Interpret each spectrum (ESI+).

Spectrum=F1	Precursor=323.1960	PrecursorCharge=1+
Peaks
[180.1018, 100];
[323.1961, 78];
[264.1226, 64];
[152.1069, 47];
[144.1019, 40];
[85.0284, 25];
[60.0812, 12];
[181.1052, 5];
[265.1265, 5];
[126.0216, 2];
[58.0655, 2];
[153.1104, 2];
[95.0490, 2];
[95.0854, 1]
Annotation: Ion formula C17H27N2O4+; adduct and structure open. Estimated probability 0.99. Retention 197 s.
Peak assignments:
  60.0812 C3H10N+
  85.0284 C4H5O2+
  144.1019 C7H14NO2+
  152.1069 C9H14NO+
  180.1018 C10H14NO2+
  264.1226 C14H18NO4+ loss of C3H9N
  323.1961 precursor

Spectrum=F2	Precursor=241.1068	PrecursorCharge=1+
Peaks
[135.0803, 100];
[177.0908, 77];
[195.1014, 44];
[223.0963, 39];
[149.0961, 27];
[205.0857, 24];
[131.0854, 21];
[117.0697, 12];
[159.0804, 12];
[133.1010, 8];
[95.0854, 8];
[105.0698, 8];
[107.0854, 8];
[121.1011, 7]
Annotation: Ion C12H17O5+, likely [M+H]+ of C12H16O5; structure open. Estimated probability 0.81. Retention 197 s.
Peak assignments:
  95.0854 C7H11+
  105.0698 C8H9+
  107.0854 C8H11+
  117.0697 C9H9+
  121.1011 C9H13+
  131.0854 C10H11+
  133.1010 C10H13+
  135.0803 C9H11O+
  149.0961 C10H13O+ loss of C2H4O4
  159.0804 C11H11O+ loss of CH6O4
  177.0908 C11H13O2+ loss of CH2O2 + H2O
  195.1014 C11H15O3+ loss of CH2O2
  205.0857 C12H13O3+ loss of 2 H2O
  223.0963 C12H15O4+ loss of H2O

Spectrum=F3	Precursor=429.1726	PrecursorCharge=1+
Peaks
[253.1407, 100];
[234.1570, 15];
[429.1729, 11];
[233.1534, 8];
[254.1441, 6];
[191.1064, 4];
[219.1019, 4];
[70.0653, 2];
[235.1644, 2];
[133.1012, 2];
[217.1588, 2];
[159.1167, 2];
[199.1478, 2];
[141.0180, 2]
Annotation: Ion C18H30NaO10+, likely [M+Na]+ of C18H30O10; structure open. Estimated probability 0.92. Retention 198 s.
Peak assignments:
  191.1064 C12H15O2+
  233.1534 C15H21O2+
  253.1407 C12H22NaO4+
  429.1729 precursor

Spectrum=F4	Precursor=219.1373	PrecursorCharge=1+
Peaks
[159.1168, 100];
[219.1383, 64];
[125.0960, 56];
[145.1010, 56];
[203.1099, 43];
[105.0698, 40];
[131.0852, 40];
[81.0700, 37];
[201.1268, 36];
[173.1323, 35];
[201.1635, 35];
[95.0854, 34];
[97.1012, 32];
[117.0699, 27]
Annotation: Ion formula C14H19O2+; adduct and structure open. Estimated probability 1.00. Retention 200 s.
Peak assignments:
  81.0700 C6H9+
  95.0854 C7H11+
  97.1012 C7H13+
  105.0698 C8H9+
  117.0699 C9H9+
  125.0960 C8H13O+ loss of C6H6O
  131.0852 C10H11+ loss of C4H8O2
  145.1010 C11H13+ loss of C3H6O2
  159.1168 C12H15+ loss of C2H4O2
  173.1323 C13H17+ loss of CH2O2
  201.1268 C14H17O+ loss of H2O
  219.1383 precursor

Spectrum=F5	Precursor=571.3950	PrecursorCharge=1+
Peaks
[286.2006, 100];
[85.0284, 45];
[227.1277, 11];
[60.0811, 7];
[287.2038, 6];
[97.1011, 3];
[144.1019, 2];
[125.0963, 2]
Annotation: Ion formula C30H55N2O8+; adduct and structure open. Likely class: Fatty Acyls. Estimated probability 0.97. Retention 201 s.
Peak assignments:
  60.0811 C3H10N+
  85.0284 C4H5O2+
  227.1277 C12H19O4+
  286.2006 C15H28NO4+

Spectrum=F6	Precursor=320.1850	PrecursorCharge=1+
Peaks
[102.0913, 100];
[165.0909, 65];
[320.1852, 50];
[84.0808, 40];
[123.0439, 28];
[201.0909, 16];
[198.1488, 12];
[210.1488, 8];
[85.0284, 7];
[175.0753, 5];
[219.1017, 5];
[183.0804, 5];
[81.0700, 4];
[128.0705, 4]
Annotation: Ion formula C18H26NO4+; adduct and structure open. Estimated probability 1.00. Retention 205 s.
Peak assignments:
  81.0700 C6H9+
  84.0808 C5H10N+
  85.0284 C4H5O2+
  102.0913 C5H12NO+
  123.0439 C7H7O2+
  128.0705 C6H10NO2+
  165.0909 C10H13O2+
  175.0753 C11H11O2+
  198.1488 C11H20NO2+
  201.0909 C13H13O2+
  210.1488 C12H20NO2+
  219.1017 C13H15O3+
  320.1852 precursor

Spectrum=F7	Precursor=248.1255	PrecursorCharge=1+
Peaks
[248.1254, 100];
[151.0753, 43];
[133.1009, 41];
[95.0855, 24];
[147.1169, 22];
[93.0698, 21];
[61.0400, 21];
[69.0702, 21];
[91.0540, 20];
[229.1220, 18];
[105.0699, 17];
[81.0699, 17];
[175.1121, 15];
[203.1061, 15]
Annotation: Ion formula C12H19NNaO3+; adduct and structure open. Another ion of the same compound would help confirm this. Estimated probability 0.92. Retention 206 s.
Peak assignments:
  69.0702 C5H9+
  81.0699 C6H9+
  91.0540 C7H7+
  93.0698 C7H9+
  95.0855 C7H11+
  105.0699 C8H9+
  133.1009 C10H13+
  147.1169 C11H15+
  151.0753 C9H11O2+ loss of C3H8NNaO
  175.1121 C12H15O+ loss of H4NNaO2
  248.1254 precursor

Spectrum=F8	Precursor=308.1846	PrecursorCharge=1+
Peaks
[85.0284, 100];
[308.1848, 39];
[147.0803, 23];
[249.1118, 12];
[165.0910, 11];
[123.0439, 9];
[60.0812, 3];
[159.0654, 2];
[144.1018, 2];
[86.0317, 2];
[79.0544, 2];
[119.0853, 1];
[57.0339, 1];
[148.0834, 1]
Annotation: Ion formula C17H26NO4+; adduct and structure open. Estimated probability 1.00. Retention 207 s.
Peak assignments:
  85.0284 C4H5O2+
  123.0439 C7H7O2+
  147.0803 C10H11O+
  165.0910 C10H13O2+
  249.1118 C14H17O4+ loss of C3H9N
  308.1848 precursor

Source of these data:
Organism or sample type: Homo sapiens
Acquired on: Q Exactive
Study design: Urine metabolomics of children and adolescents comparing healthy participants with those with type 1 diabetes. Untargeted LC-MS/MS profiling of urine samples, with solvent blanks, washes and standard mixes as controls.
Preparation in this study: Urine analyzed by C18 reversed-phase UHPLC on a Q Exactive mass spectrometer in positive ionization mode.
Clinical group: healthy
Material: urine
Method: C18 RP-UHPLC positive mode, Q Exactive
Study: SEED Grants - - Urine
